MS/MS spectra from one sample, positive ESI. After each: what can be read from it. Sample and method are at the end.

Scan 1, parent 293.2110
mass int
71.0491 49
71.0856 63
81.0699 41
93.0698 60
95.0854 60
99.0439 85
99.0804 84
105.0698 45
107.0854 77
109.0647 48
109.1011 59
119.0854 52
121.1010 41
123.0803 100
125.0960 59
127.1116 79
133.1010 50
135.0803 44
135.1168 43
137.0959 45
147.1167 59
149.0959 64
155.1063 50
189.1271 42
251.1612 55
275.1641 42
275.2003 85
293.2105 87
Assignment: Composition C18H29O3+; not identified further. Estimated probability 1.00. Retention 262 s.
Fragment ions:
  m/z 71.0491 C4H7O+
  m/z 71.0856 C5H11+
  m/z 81.0699 C6H9+
  m/z 93.0698 C7H9+
  m/z 95.0854 C7H11+ loss of C11H18O3
  m/z 99.0439 C5H7O2+ loss of C13H22O
  m/z 99.0804 C6H11O+ loss of C12H18O2
  m/z 105.0698 C8H9+ loss of C10H20O3
  m/z 107.0854 C8H11+ loss of C10H18O3
  m/z 109.0647 C7H9O+ loss of C11H20O2
  m/z 109.1011 C8H13+ loss of C10H16O3
  m/z 119.0854 C9H11+ loss of C9H18O3
  m/z 121.1010 C9H13+ loss of C9H16O3
  m/z 123.0803 C8H11O+ loss of C10H18O2
  m/z 125.0960 C8H13O+ loss of C10H16O2
  m/z 127.1116 C8H15O+ loss of C10H14O2
  m/z 133.1010 C10H13+ loss of C8H16O3
  m/z 135.0803 C9H11O+ loss of C9H18O2
  m/z 135.1168 C10H15+ loss of C8H14O3
  m/z 137.0959 C9H13O+ loss of C9H16O2
  m/z 147.1167 C11H15+ loss of C7H14O3
  m/z 149.0959 C10H13O+ loss of C8H16O2
  m/z 155.1063 C9H15O2+ loss of C9H14O
  m/z 189.1271 C13H17O+ loss of C5H12O2
  m/z 275.2003 C18H27O2+ loss of H2O
  m/z 293.2105 precursor

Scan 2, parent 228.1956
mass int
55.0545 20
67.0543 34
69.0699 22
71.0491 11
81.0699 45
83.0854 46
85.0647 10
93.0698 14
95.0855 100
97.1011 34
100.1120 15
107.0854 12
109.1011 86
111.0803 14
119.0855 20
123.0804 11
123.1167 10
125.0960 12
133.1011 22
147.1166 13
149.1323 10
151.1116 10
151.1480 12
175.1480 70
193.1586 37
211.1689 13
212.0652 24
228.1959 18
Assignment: Composition C13H26NO2+; not identified further. Likely class: Fatty Acyls. Estimated probability 1.00. Retention 292 s.
Fragment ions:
  m/z 55.0545 C4H7+ loss of C9H19NO2
  m/z 67.0543 C5H7+ loss of C8H19NO2
  m/z 69.0699 C5H9+ loss of C8H17NO2
  m/z 71.0491 C4H7O+ loss of C9H19NO
  m/z 81.0699 C6H9+ loss of C7H17NO2
  m/z 83.0854 C6H11+ loss of C7H15NO2
  m/z 85.0647 C5H9O+ loss of C8H17NO
  m/z 93.0698 C7H9+ loss of C6H17NO2
  m/z 95.0855 C7H11+ loss of C6H15NO2
  m/z 97.1011 C7H13+ loss of C6H13NO2
  m/z 100.1120 C6H14N+ loss of C7H12O2
  m/z 107.0854 C8H11+ loss of C5H15NO2
  m/z 109.1011 C8H13+ loss of C5H13NO2
  m/z 111.0803 C7H11O+ loss of C6H15NO
  m/z 119.0855 C9H11+ loss of C4H15NO2
  m/z 123.0804 C8H11O+ loss of C5H15NO
  m/z 123.1167 C9H15+ loss of C4H11NO2
  m/z 125.0960 C8H13O+ loss of C5H13NO
  m/z 133.1011 C10H13+ loss of C3H13NO2
  m/z 147.1166 C11H15+ loss of C2H11NO2
  m/z 149.1323 C11H17+ loss of C2H9NO2
  m/z 151.1116 C10H15O+ loss of C3H11NO
  m/z 151.1480 C11H19+ loss of C2H7NO2
  m/z 175.1480 C13H19+ loss of 2 H2O + NH3
  m/z 193.1586 C13H21O+ loss of H2O + NH3
  m/z 211.1689 C13H23O2+ loss of NH3
  m/z 228.1959 precursor

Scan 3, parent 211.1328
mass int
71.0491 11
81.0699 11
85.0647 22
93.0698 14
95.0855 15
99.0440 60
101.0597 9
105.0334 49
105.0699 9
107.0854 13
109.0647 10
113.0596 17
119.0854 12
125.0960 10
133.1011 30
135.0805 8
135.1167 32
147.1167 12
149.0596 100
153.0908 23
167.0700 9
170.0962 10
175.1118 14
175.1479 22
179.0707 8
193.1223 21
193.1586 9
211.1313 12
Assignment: Composition C12H19O3+; not identified further. Estimated probability 1.00. Retention 267 s.
Fragment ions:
  m/z 71.0491 C4H7O+ loss of C8H12O2
  m/z 81.0699 C6H9+ loss of C6H10O3
  m/z 85.0647 C5H9O+ loss of C7H10O2
  m/z 93.0698 C7H9+ loss of C5H10O3
  m/z 95.0855 C7H11+ loss of C5H8O3
  m/z 99.0440 C5H7O2+ loss of C7H12O
  m/z 101.0597 C5H9O2+ loss of C7H10O
  m/z 105.0334 C7H5O+ loss of C5H14O2
  m/z 105.0699 C8H9+ loss of C4H10O3
  m/z 107.0854 C8H11+ loss of C4H8O3
  m/z 109.0647 C7H9O+ loss of C5H10O2
  m/z 113.0596 C6H9O2+ loss of C6H10O
  m/z 119.0854 C9H11+ loss of C3H8O3
  m/z 125.0960 C8H13O+ loss of C4H6O2
  m/z 133.1011 C10H13+ loss of C2H6O3
  m/z 135.0805 C9H11O+ loss of C3H8O2
  m/z 135.1167 C10H15+ loss of C2H4O3
  m/z 147.1167 C11H15+ loss of CH2O2 + H2O
  m/z 149.0596 C9H9O2+ loss of C3H10O
  m/z 153.0908 C9H13O2+ loss of C3H6O
  m/z 167.0700 C9H11O3+ loss of C3H8
  m/z 175.1118 C12H15O+ loss of 2 H2O
  m/z 193.1223 C12H17O2+ loss of H2O
  m/z 211.1313 precursor

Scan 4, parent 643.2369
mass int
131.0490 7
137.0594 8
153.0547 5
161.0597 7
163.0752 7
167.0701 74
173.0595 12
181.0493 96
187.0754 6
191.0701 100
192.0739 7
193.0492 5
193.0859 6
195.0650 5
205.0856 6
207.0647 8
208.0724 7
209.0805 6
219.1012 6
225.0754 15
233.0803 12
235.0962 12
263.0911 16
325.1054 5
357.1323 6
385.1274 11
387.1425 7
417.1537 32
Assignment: C33H39O13+; most likely C33H38O13 as [M+H]+. No structure assigned. Likely class: Furanoid lignans. Estimated probability 0.88. Retention 269 s.
Fragment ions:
  m/z 131.0490 C9H7O+
  m/z 137.0594 C8H9O2+
  m/z 153.0547 C8H9O3+
  m/z 161.0597 C10H9O2+
  m/z 163.0752 C10H11O2+
  m/z 167.0701 C9H11O3+
  m/z 173.0595 C11H9O2+
  m/z 181.0493 C9H9O4+
  m/z 187.0754 C12H11O2+
  m/z 191.0701 C11H11O3+
  m/z 193.0492 C10H9O4+
  m/z 193.0859 C11H13O3+
  m/z 195.0650 C10H11O4+
  m/z 205.0856 C12H13O3+
  m/z 207.0647 C11H11O4+
  m/z 209.0805 C11H13O4+
  m/z 219.1012 C13H15O3+
  m/z 225.0754 C11H13O5+
  m/z 233.0803 C13H13O4+
  m/z 235.0962 C13H15O4+
  m/z 263.0911 C14H15O5+
  m/z 357.1323 C20H21O6+
  m/z 385.1274 C21H21O7+
  m/z 387.1425 C21H23O7+
  m/z 417.1537 C22H25O8+

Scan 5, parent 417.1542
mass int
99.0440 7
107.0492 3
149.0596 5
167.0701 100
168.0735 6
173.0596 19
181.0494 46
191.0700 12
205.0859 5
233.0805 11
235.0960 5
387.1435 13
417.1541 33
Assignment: Composition C22H25O8+; not identified further. Estimated probability 0.97. Retention 266 s.
Fragment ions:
  m/z 99.0440 C5H7O2+
  m/z 149.0596 C9H9O2+
  m/z 167.0701 C9H11O3+
  m/z 173.0596 C11H9O2+
  m/z 181.0494 C9H9O4+
  m/z 191.0700 C11H11O3+
  m/z 205.0859 C12H13O3+
  m/z 233.0805 C13H13O4+ loss of C9H12O4
  m/z 235.0960 C13H15O4+ loss of C9H10O4
  m/z 387.1435 C21H23O7+ loss of CH2O
  m/z 417.1541 precursor

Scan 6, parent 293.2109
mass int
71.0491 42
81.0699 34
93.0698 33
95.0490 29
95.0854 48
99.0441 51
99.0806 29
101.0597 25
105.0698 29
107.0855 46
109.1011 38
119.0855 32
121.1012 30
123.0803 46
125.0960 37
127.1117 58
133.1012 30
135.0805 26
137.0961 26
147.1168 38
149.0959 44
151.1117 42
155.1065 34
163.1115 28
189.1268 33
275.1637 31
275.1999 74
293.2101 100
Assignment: C18H29O3+; most likely C18H28O3 as [M+H]+. No structure assigned. Estimated probability 0.84. Retention 282 s.
Fragment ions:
  m/z 71.0491 C4H7O+
  m/z 81.0699 C6H9+
  m/z 93.0698 C7H9+
  m/z 95.0490 C6H7O+ loss of C12H22O2
  m/z 95.0854 C7H11+ loss of C11H18O3
  m/z 99.0441 C5H7O2+ loss of C13H22O
  m/z 99.0806 C6H11O+ loss of C12H18O2
  m/z 101.0597 C5H9O2+ loss of C13H20O
  m/z 105.0698 C8H9+ loss of C10H20O3
  m/z 107.0855 C8H11+ loss of C10H18O3
  m/z 109.1011 C8H13+ loss of C10H16O3
  m/z 119.0855 C9H11+ loss of C9H18O3
  m/z 121.1012 C9H13+ loss of C9H16O3
  m/z 123.0803 C8H11O+ loss of C10H18O2
  m/z 125.0960 C8H13O+ loss of C10H16O2
  m/z 127.1117 C8H15O+ loss of C10H14O2
  m/z 133.1012 C10H13+ loss of C8H16O3
  m/z 135.0805 C9H11O+ loss of C9H18O2
  m/z 137.0961 C9H13O+ loss of C9H16O2
  m/z 147.1168 C11H15+ loss of C7H14O3
  m/z 149.0959 C10H13O+ loss of C8H16O2
  m/z 151.1117 C10H15O+ loss of C8H14O2
  m/z 155.1065 C9H15O2+ loss of C9H14O
  m/z 163.1115 C11H15O+ loss of C7H14O2
  m/z 189.1268 C13H17O+ loss of C5H12O2
  m/z 275.1999 C18H27O2+ loss of H2O
  m/z 293.2101 precursor

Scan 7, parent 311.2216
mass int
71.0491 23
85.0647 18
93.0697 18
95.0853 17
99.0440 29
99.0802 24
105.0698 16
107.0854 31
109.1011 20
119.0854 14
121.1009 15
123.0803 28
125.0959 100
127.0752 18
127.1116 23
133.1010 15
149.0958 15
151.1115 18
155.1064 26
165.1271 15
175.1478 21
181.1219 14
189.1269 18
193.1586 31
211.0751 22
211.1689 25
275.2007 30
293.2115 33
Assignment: Composition C18H31O4+; not identified further. Estimated probability 1.00. Retention 261 s.
Fragment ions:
  m/z 71.0491 C4H7O+
  m/z 85.0647 C5H9O+
  m/z 93.0697 C7H9+
  m/z 95.0853 C7H11+
  m/z 99.0440 C5H7O2+
  m/z 99.0802 C6H11O+
  m/z 105.0698 C8H9+
  m/z 107.0854 C8H11+
  m/z 109.1011 C8H13+
  m/z 119.0854 C9H11+ loss of C9H20O4
  m/z 121.1009 C9H13+ loss of C9H18O4
  m/z 123.0803 C8H11O+ loss of C10H20O3
  m/z 125.0959 C8H13O+ loss of C10H18O3
  m/z 127.0752 C7H11O2+ loss of C11H20O2
  m/z 127.1116 C8H15O+ loss of C10H16O3
  m/z 133.1010 C10H13+ loss of C8H18O4
  m/z 149.0958 C10H13O+ loss of C8H18O3
  m/z 151.1115 C10H15O+ loss of C8H16O3
  m/z 155.1064 C9H15O2+ loss of C9H16O2
  m/z 165.1271 C11H17O+ loss of C7H14O3
  m/z 175.1478 C13H19+ loss of C5H12O4
  m/z 181.1219 C11H17O2+ loss of C7H14O2
  m/z 193.1586 C13H21O+ loss of C5H10O3
  m/z 211.1689 C13H23O2+ loss of C5H8O2
  m/z 275.2007 C18H27O2+ loss of 2 H2O
  m/z 293.2115 C18H29O3+ loss of H2O

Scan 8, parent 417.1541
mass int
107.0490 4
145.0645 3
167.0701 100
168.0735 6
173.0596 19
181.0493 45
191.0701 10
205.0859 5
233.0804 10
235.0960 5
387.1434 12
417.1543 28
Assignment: Composition C22H25O8+; not identified further. Estimated probability 1.00. Retention 277 s.
Fragment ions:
  m/z 107.0490 C7H7O+
  m/z 167.0701 C9H11O3+
  m/z 173.0596 C11H9O2+
  m/z 181.0493 C9H9O4+
  m/z 191.0701 C11H11O3+
  m/z 205.0859 C12H13O3+
  m/z 233.0804 C13H13O4+ loss of C9H12O4
  m/z 235.0960 C13H15O4+ loss of C9H10O4
  m/z 387.1434 C21H23O7+ loss of CH2O
  m/z 417.1543 precursor

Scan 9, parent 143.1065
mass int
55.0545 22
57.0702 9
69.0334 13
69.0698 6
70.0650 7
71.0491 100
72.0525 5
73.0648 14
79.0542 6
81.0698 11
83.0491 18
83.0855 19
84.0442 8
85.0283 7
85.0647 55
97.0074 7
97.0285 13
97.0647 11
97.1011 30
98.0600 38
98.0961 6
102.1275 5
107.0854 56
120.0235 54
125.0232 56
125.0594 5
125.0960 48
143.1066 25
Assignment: Composition C8H15O2+; not identified further. Estimated probability 1.00. Retention 275 s.
Fragment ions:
  m/z 55.0545 C4H7+ loss of C4H8O2
  m/z 57.0702 C4H9+ loss of C4H6O2
  m/z 69.0334 C4H5O+ loss of C4H10O
  m/z 69.0698 C5H9+ loss of C3H6O2
  m/z 71.0491 C4H7O+ loss of C4H8O
  m/z 73.0648 C4H9O+ loss of C4H6O
  m/z 79.0542 C6H7+ loss of C2H8O2
  m/z 81.0698 C6H9+ loss of C2H6O2
  m/z 83.0491 C5H7O+ loss of C3H8O
  m/z 83.0855 C6H11+ loss of C2H4O2
  m/z 85.0283 C4H5O2+ loss of C4H10
  m/z 85.0647 C5H9O+ loss of C3H6O
  m/z 97.0647 C6H9O+ loss of C2H6O
  m/z 97.1011 C7H13+ loss of CH2O2
  m/z 107.0854 C8H11+ loss of 2 H2O
  m/z 125.0960 C8H13O+ loss of H2O
  m/z 143.1066 precursor

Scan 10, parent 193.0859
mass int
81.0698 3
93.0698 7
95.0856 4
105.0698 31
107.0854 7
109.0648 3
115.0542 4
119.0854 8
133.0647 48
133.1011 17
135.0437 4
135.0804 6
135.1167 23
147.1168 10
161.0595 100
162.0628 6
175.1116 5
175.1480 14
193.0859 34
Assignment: Composition C11H13O3+; not identified further. Estimated probability 1.00. Retention 272 s.
Fragment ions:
  m/z 93.0698 C7H9+ loss of C4H4O3
  m/z 105.0698 C8H9+ loss of C3H4O3
  m/z 107.0854 C8H11+ loss of C3H2O3
  m/z 115.0542 C9H7+ loss of C2H6O3
  m/z 119.0854 C9H11+ loss of C2H2O3
  m/z 133.0647 C9H9O+ loss of C2H4O2
  m/z 135.0804 C9H11O+ loss of C2H2O2
  m/z 161.0595 C10H9O2+ loss of CH4O
  m/z 193.0859 precursor

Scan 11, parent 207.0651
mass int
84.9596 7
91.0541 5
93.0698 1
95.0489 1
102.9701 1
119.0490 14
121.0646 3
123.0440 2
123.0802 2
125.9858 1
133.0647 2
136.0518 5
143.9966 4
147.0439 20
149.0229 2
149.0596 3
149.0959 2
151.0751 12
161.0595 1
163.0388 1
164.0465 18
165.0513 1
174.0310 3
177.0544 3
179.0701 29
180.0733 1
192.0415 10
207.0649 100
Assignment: C11H11O4+; most likely C11H10O4 as [M+H]+. No structure assigned. Estimated probability 0.97. Retention 278 s.
Fragment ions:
  m/z 91.0541 C7H7+ loss of C4H4O4
  m/z 93.0698 C7H9+ loss of C4H2O4
  m/z 95.0489 C6H7O+ loss of C5H4O3
  m/z 119.0490 C8H7O+ loss of C3H4O3
  m/z 121.0646 C8H9O+ loss of C3H2O3
  m/z 123.0440 C7H7O2+ loss of C4H4O2
  m/z 123.0802 C8H11O+ loss of C3O3
  m/z 133.0647 C9H9O+ loss of C2H2O3
  m/z 136.0518 C8H8O2+•
  m/z 147.0439 C9H7O2+ loss of C2H4O2
  m/z 149.0229 C8H5O3+ loss of C3H6O
  m/z 149.0596 C9H9O2+ loss of C2H2O2
  m/z 151.0751 C9H11O2+ loss of C2O2
  m/z 164.0465 C9H8O3+•
  m/z 174.0310 C10H6O3+•
  m/z 177.0544 C10H9O3+ loss of CH2O
  m/z 179.0701 C10H11O3+ loss of CO
  m/z 192.0415 C10H8O4+•
  m/z 207.0649 precursor

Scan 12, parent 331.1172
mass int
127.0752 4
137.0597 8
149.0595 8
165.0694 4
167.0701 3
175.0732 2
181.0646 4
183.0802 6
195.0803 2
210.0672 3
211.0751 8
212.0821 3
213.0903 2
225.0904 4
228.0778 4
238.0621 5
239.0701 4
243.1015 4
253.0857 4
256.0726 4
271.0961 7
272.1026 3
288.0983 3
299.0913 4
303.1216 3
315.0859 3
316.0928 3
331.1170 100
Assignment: C18H19O6+; most likely C18H18O6 as [M+H]+. No structure assigned. Estimated probability 0.90. Retention 280 s.
Fragment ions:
  m/z 127.0752 C7H11O2+
  m/z 137.0597 C8H9O2+ loss of C10H10O4
  m/z 149.0595 C9H9O2+ loss of C9H10O4
  m/z 165.0694 C13H9+ loss of C5H10O6
  m/z 167.0701 C9H11O3+ loss of C9H8O3
  m/z 181.0646 C13H9O+ loss of C5H10O5
  m/z 183.0802 C13H11O+ loss of C5H8O5
  m/z 195.0803 C14H11O+ loss of C4H8O5
  m/z 210.0672 C14H10O2+•
  m/z 211.0751 C14H11O2+ loss of C4H8O4
  m/z 212.0821 C14H12O2+•
  m/z 213.0903 C14H13O2+ loss of C4H6O4
  m/z 225.0904 C15H13O2+ loss of C3H6O4
  m/z 228.0778 C14H12O3+•
  m/z 238.0621 C15H10O3+•
  m/z 239.0701 C15H11O3+ loss of C3H8O3
  m/z 243.1015 C15H15O3+ loss of C3H4O3
  m/z 253.0857 C16H13O3+ loss of C2H6O3
  m/z 256.0726 C15H12O4+•
  m/z 271.0961 C16H15O4+ loss of C2H4O2
  m/z 288.0983 C16H16O5+•
  m/z 299.0913 C17H15O5+ loss of CH4O
  m/z 303.1216 C17H19O5+ loss of CO
  m/z 315.0859 C17H15O6+ loss of CH4
  m/z 316.0928 C17H16O6+•
  m/z 331.1170 precursor

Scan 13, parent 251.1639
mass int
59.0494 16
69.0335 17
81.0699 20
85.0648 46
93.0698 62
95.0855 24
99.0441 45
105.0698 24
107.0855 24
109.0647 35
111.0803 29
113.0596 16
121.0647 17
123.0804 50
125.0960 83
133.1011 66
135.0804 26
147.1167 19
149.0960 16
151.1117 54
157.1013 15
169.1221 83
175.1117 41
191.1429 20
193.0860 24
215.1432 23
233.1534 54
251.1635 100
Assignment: Composition C15H23O3+; not identified further. Estimated probability 1.00. Retention 280 s.
Fragment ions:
  m/z 59.0494 C3H7O+ loss of C12H16O2
  m/z 69.0335 C4H5O+ loss of C11H18O2
  m/z 81.0699 C6H9+ loss of C9H14O3
  m/z 85.0648 C5H9O+ loss of C10H14O2
  m/z 93.0698 C7H9+ loss of C8H14O3
  m/z 95.0855 C7H11+ loss of C8H12O3
  m/z 99.0441 C5H7O2+ loss of C10H16O
  m/z 105.0698 C8H9+ loss of C7H14O3
  m/z 107.0855 C8H11+ loss of C7H12O3
  m/z 109.0647 C7H9O+ loss of C8H14O2
  m/z 111.0803 C7H11O+ loss of C8H12O2
  m/z 113.0596 C6H9O2+ loss of C9H14O
  m/z 121.0647 C8H9O+ loss of C7H14O2
  m/z 123.0804 C8H11O+ loss of C7H12O2
  m/z 125.0960 C8H13O+ loss of C7H10O2
  m/z 133.1011 C10H13+ loss of C5H10O3
  m/z 135.0804 C9H11O+ loss of C6H12O2
  m/z 147.1167 C11H15+ loss of C4H8O3
  m/z 149.0960 C10H13O+ loss of C5H10O2
  m/z 151.1117 C10H15O+ loss of C5H8O2
  m/z 157.1013 C12H13+ loss of C3H10O3
  m/z 169.1221 C10H17O2+ loss of C5H6O
  m/z 175.1117 C12H15O+ loss of C3H8O2
  m/z 191.1429 C13H19O+ loss of C2H4O2
  m/z 193.0860 C11H13O3+ loss of C4H10
  m/z 215.1432 C15H19O+ loss of 2 H2O
  m/z 233.1534 C15H21O2+ loss of H2O
  m/z 251.1635 precursor

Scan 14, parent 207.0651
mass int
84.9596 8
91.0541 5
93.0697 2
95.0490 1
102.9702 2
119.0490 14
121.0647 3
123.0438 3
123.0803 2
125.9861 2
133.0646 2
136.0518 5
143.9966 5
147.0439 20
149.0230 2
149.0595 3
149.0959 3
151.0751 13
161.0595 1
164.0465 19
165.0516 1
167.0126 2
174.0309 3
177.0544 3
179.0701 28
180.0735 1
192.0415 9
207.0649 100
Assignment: C11H11O4+; most likely C11H10O4 as [M+H]+. No structure assigned. Estimated probability 0.97. Retention 268 s.
Fragment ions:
  m/z 91.0541 C7H7+ loss of C4H4O4
  m/z 93.0697 C7H9+ loss of C4H2O4
  m/z 95.0490 C6H7O+ loss of C5H4O3
  m/z 119.0490 C8H7O+ loss of C3H4O3
  m/z 121.0647 C8H9O+ loss of C3H2O3
  m/z 123.0438 C7H7O2+ loss of C4H4O2
  m/z 123.0803 C8H11O+ loss of C3O3
  m/z 133.0646 C9H9O+ loss of C2H2O3
  m/z 136.0518 C8H8O2+•
  m/z 147.0439 C9H7O2+ loss of C2H4O2
  m/z 149.0230 C8H5O3+ loss of C3H6O
  m/z 149.0595 C9H9O2+ loss of C2H2O2
  m/z 151.0751 C9H11O2+ loss of C2O2
  m/z 161.0595 C10H9O2+ loss of CH2O2
  m/z 164.0465 C9H8O3+•
  m/z 177.0544 C10H9O3+ loss of CH2O
  m/z 179.0701 C10H11O3+ loss of CO
  m/z 192.0415 C10H8O4+•
  m/z 207.0649 precursor

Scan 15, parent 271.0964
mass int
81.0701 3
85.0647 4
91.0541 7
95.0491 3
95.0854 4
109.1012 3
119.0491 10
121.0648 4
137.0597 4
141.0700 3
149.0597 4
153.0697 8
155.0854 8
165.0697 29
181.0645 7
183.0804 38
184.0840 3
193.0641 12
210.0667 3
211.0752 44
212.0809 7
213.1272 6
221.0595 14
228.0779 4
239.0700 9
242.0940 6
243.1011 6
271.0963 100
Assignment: Composition C16H15O4+; not identified further. Likely class: Stilbenes. Estimated probability 1.00. Retention 280 s.
Fragment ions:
  m/z 81.0701 C6H9+ loss of C10H6O4
  m/z 85.0647 C5H9O+ loss of C11H6O3
  m/z 91.0541 C7H7+ loss of C9H8O4
  m/z 95.0491 C6H7O+ loss of C10H8O3
  m/z 119.0491 C8H7O+ loss of C8H8O3
  m/z 121.0648 C8H9O+ loss of C8H6O3
  m/z 137.0597 C8H9O2+ loss of C8H6O2
  m/z 141.0700 C11H9+ loss of C5H6O4
  m/z 149.0597 C9H9O2+ loss of C7H6O2
  m/z 153.0697 C12H9+ loss of C4H6O4
  m/z 155.0854 C12H11+ loss of C4H4O4
  m/z 165.0697 C13H9+ loss of C3H6O4
  m/z 181.0645 C13H9O+ loss of C3H6O3
  m/z 183.0804 C13H11O+ loss of C3H4O3
  m/z 193.0641 C14H9O+ loss of C2H6O3
  m/z 211.0752 C14H11O2+ loss of C2H4O2
  m/z 221.0595 C15H9O2+ loss of CH6O2
  m/z 239.0700 C15H11O3+ loss of CH4O
  m/z 242.0940 C15H14O3+•
  m/z 243.1011 C15H15O3+ loss of CO
  m/z 271.0963 precursor

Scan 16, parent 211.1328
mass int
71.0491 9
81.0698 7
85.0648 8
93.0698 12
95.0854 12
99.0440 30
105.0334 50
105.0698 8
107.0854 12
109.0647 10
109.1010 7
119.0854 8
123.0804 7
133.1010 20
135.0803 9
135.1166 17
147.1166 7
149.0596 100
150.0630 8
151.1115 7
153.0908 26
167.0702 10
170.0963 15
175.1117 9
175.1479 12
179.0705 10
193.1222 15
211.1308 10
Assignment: Composition C12H19O3+; not identified further. Estimated probability 1.00. Retention 280 s.
Fragment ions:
  m/z 71.0491 C4H7O+ loss of C8H12O2
  m/z 81.0698 C6H9+ loss of C6H10O3
  m/z 85.0648 C5H9O+ loss of C7H10O2
  m/z 93.0698 C7H9+ loss of C5H10O3
  m/z 95.0854 C7H11+ loss of C5H8O3
  m/z 99.0440 C5H7O2+ loss of C7H12O
  m/z 105.0334 C7H5O+ loss of C5H14O2
  m/z 105.0698 C8H9+ loss of C4H10O3
  m/z 107.0854 C8H11+ loss of C4H8O3
  m/z 109.0647 C7H9O+ loss of C5H10O2
  m/z 109.1010 C8H13+ loss of C4H6O3
  m/z 119.0854 C9H11+ loss of C3H8O3
  m/z 123.0804 C8H11O+ loss of C4H8O2
  m/z 133.1010 C10H13+ loss of C2H6O3
  m/z 135.0803 C9H11O+ loss of C3H8O2
  m/z 135.1166 C10H15+ loss of C2H4O3
  m/z 147.1166 C11H15+ loss of CH2O2 + H2O
  m/z 149.0596 C9H9O2+ loss of C3H10O
  m/z 151.1115 C10H15O+ loss of C2H4O2
  m/z 153.0908 C9H13O2+ loss of C3H6O
  m/z 167.0702 C9H11O3+ loss of C3H8
  m/z 175.1117 C12H15O+ loss of 2 H2O
  m/z 193.1222 C12H17O2+ loss of H2O
  m/z 211.1308 precursor

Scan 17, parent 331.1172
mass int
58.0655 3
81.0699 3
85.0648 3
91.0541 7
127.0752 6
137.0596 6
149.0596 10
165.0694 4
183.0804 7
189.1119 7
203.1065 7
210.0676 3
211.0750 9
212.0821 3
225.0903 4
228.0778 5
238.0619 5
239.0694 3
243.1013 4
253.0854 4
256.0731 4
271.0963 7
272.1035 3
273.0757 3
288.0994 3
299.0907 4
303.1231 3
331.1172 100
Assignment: C18H19O6+; most likely C18H18O6 as [M+H]+. No structure assigned. Estimated probability 0.80. Retention 291 s.
Fragment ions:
  m/z 81.0699 C6H9+
  m/z 85.0648 C5H9O+
  m/z 91.0541 C7H7+
  m/z 127.0752 C7H11O2+
  m/z 137.0596 C8H9O2+ loss of C10H10O4
  m/z 149.0596 C9H9O2+ loss of C9H10O4
  m/z 165.0694 C13H9+ loss of C5H10O6
  m/z 183.0804 C13H11O+ loss of C5H8O5
  m/z 203.1065 C13H15O2+ loss of C5H4O4
  m/z 210.0676 C14H10O2+•
  m/z 211.0750 C14H11O2+ loss of C4H8O4
  m/z 212.0821 C14H12O2+•
  m/z 225.0903 C15H13O2+ loss of C3H6O4
  m/z 228.0778 C14H12O3+•
  m/z 238.0619 C15H10O3+•
  m/z 239.0694 C15H11O3+ loss of C3H8O3
  m/z 243.1013 C15H15O3+ loss of C3H4O3
  m/z 253.0854 C16H13O3+ loss of C2H6O3
  m/z 256.0731 C15H12O4+•
  m/z 271.0963 C16H15O4+ loss of C2H4O2
  m/z 272.1035 C16H16O4+•
  m/z 273.0757 C15H13O5+ loss of C3H6O
  m/z 288.0994 C16H16O5+•
  m/z 299.0907 C17H15O5+ loss of CH4O
  m/z 303.1231 C17H19O5+ loss of CO
  m/z 331.1172 precursor

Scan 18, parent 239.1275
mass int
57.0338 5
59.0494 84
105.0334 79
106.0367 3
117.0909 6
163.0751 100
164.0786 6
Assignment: C13H19O4+; most likely C13H18O4 as [M+H]+. No structure assigned. Likely class: Benzene and substituted derivatives. Estimated probability 0.98. Retention 273 s.
Fragment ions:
  m/z 57.0338 C3H5O+ loss of C10H14O3
  m/z 59.0494 C3H7O+ loss of C10H12O3
  m/z 105.0334 C7H5O+ loss of C6H14O3
  m/z 117.0909 C6H13O2+ loss of C7H6O2
  m/z 163.0751 C10H11O2+ loss of C3H8O2
Structure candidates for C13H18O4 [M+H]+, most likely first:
  1-(1-hydroxypropan-2-yloxy)propan-2-yl benzoate, CC(CO)OCC(C)OC(=O)c1ccccc1, p=0.05
  3-(3-hydroxypropoxy)propyl benzoate, O=C(OCCCOCCCO)c1ccccc1, p=0.04
  1-(2-hydroxypropoxy)propan-2-yl benzoate, CC(O)COCC(C)OC(=O)c1ccccc1, p=0.03
  other, p=0.88

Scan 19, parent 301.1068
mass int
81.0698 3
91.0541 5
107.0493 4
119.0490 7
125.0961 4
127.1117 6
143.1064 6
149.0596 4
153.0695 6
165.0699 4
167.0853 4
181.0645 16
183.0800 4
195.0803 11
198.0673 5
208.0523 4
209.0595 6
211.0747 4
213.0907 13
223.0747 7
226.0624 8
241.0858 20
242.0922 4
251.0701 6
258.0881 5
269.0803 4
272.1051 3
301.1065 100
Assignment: C17H17O5+; most likely C17H16O5 as [M+H]+. No structure assigned. Estimated probability 0.84. Retention 284 s.
Fragment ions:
  m/z 81.0698 C6H9+
  m/z 91.0541 C7H7+
  m/z 107.0493 C7H7O+ loss of C10H10O4
  m/z 119.0490 C8H7O+ loss of C9H10O4
  m/z 149.0596 C9H9O2+ loss of C8H8O3
  m/z 153.0695 C12H9+ loss of C5H8O5
  m/z 165.0699 C13H9+ loss of C4H8O5
  m/z 167.0853 C13H11+ loss of C4H6O5
  m/z 181.0645 C13H9O+ loss of C4H8O4
  m/z 183.0800 C13H11O+ loss of C4H6O4
  m/z 195.0803 C14H11O+ loss of C3H6O4
  m/z 198.0673 C13H10O2+•
  m/z 208.0523 C14H8O2+•
  m/z 209.0595 C14H9O2+ loss of C3H8O3
  m/z 211.0747 C14H11O2+ loss of C3H6O3
  m/z 213.0907 C14H13O2+ loss of C3H4O3
  m/z 223.0747 C15H11O2+ loss of C2H6O3
  m/z 226.0624 C14H10O3+•
  m/z 241.0858 C15H13O3+ loss of C2H4O2
  m/z 251.0701 C16H11O3+ loss of CH6O2
  m/z 258.0881 C15H14O4+•
  m/z 269.0803 C16H13O4+ loss of CH4O
  m/z 272.1051 C16H16O4+•
  m/z 301.1065 precursor
Structure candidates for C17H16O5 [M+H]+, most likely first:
  COc1cc(C=Cc2cc(C=O)c(O)c(OC)c2)ccc1O, p=0.14
  other, p=0.86

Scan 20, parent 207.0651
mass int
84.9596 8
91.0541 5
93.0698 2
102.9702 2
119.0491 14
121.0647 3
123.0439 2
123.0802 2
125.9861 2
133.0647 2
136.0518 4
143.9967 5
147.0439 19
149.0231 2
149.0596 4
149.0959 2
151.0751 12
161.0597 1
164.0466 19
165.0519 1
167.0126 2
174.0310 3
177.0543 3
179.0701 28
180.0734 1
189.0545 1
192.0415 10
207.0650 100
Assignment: C11H11O4+; most likely C11H10O4 as [M+H]+. No structure assigned. Estimated probability 0.97. Retention 290 s.
Fragment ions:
  m/z 91.0541 C7H7+ loss of C4H4O4
  m/z 93.0698 C7H9+ loss of C4H2O4
  m/z 119.0491 C8H7O+ loss of C3H4O3
  m/z 121.0647 C8H9O+ loss of C3H2O3
  m/z 123.0439 C7H7O2+ loss of C4H4O2
  m/z 123.0802 C8H11O+ loss of C3O3
  m/z 133.0647 C9H9O+ loss of C2H2O3
  m/z 136.0518 C8H8O2+•
  m/z 147.0439 C9H7O2+ loss of C2H4O2
  m/z 149.0231 C8H5O3+ loss of C3H6O
  m/z 149.0596 C9H9O2+ loss of C2H2O2
  m/z 151.0751 C9H11O2+ loss of C2O2
  m/z 161.0597 C10H9O2+ loss of CH2O2
  m/z 164.0466 C9H8O3+•
  m/z 174.0310 C10H6O3+•
  m/z 177.0543 C10H9O3+ loss of CH2O
  m/z 179.0701 C10H11O3+ loss of CO
  m/z 189.0545 C11H9O3+ loss of H2O
  m/z 192.0415 C10H8O4+•
  m/z 207.0650 precursor

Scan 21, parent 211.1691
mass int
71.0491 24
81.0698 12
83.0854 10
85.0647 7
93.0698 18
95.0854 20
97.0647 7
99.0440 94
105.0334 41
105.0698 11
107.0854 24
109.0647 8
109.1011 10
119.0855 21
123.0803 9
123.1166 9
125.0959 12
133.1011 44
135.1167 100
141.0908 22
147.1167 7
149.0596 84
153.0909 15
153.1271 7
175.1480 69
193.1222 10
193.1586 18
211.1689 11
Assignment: C13H23O2+; most likely C13H22O2 as [M+H]+. No structure assigned. Estimated probability 0.99. Retention 258 s.
Fragment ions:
  m/z 71.0491 C4H7O+ loss of C9H16O
  m/z 81.0698 C6H9+ loss of C7H14O2
  m/z 83.0854 C6H11+ loss of C7H12O2
  m/z 85.0647 C5H9O+ loss of C8H14O
  m/z 93.0698 C7H9+ loss of C6H14O2
  m/z 95.0854 C7H11+ loss of C6H12O2
  m/z 97.0647 C6H9O+ loss of C7H14O
  m/z 99.0440 C5H7O2+ loss of C8H16
  m/z 105.0698 C8H9+ loss of C5H14O2
  m/z 107.0854 C8H11+ loss of C5H12O2
  m/z 109.0647 C7H9O+ loss of C6H14O
  m/z 109.1011 C8H13+ loss of C5H10O2
  m/z 123.0803 C8H11O+ loss of C5H12O
  m/z 123.1166 C9H15+ loss of C4H8O2
  m/z 125.0959 C8H13O+ loss of C5H10O
  m/z 133.1011 C10H13+ loss of C3H10O2
  m/z 135.1167 C10H15+ loss of C3H8O2
  m/z 141.0908 C8H13O2+ loss of C5H10
  m/z 147.1167 C11H15+ loss of C2H8O2
  m/z 153.0909 C9H13O2+ loss of C4H10
  m/z 153.1271 C10H17O+ loss of C3H6O
  m/z 175.1480 C13H19+ loss of 2 H2O
  m/z 193.1586 C13H21O+ loss of H2O
  m/z 211.1689 precursor

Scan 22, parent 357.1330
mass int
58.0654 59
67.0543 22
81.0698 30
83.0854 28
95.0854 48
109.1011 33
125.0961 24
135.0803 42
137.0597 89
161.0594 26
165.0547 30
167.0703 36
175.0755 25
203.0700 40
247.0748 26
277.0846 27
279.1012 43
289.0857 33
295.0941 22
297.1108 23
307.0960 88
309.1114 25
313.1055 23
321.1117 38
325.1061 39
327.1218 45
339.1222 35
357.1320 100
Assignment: Composition C20H21O6+; not identified further. Estimated probability 1.00. Retention 284 s.
Fragment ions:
  m/z 67.0543 C5H7+
  m/z 81.0698 C6H9+
  m/z 83.0854 C6H11+
  m/z 95.0854 C7H11+
  m/z 109.1011 C8H13+
  m/z 125.0961 C8H13O+
  m/z 135.0803 C9H11O+
  m/z 137.0597 C8H9O2+
  m/z 161.0594 C10H9O2+ loss of C10H12O4
  m/z 165.0547 C9H9O3+ loss of C11H12O3
  m/z 167.0703 C9H11O3+ loss of C11H10O3
  m/z 175.0755 C11H11O2+ loss of C9H10O4
  m/z 203.0700 C12H11O3+ loss of C8H10O3
  m/z 247.0748 C17H11O2+ loss of C3H10O4
  m/z 277.0846 C18H13O3+ loss of C2H8O3
  m/z 279.1012 C18H15O3+ loss of C2H6O3
  m/z 289.0857 C19H13O3+ loss of CH8O3
  m/z 297.1108 C18H17O4+ loss of C2H4O2
  m/z 307.0960 C19H15O4+ loss of CH6O2
  m/z 309.1114 C19H17O4+ loss of CH4O2
  m/z 321.1117 C20H17O4+ loss of 2 H2O
  m/z 325.1061 C19H17O5+ loss of CH4O
  m/z 327.1218 C19H19O5+ loss of CH2O
  m/z 339.1222 C20H19O5+ loss of H2O
  m/z 357.1320 precursor
Structure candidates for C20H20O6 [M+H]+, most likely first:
  Balanophonin, COc1cc(C2Oc3c(OC)cc(C=CC=O)cc3C2CO)ccc1O, p=0.10
  other, p=0.90

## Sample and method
Source given for the study: built environment
Instrument: Q Exactive
Preparation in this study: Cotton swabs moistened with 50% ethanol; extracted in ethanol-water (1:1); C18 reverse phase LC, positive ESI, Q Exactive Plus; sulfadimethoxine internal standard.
This injection: surface location: floor_lab; setting: research building; extract: 50% ethanol; material: cloth surface swab; method: C18 positive ESI Q Exactive Plus
Title: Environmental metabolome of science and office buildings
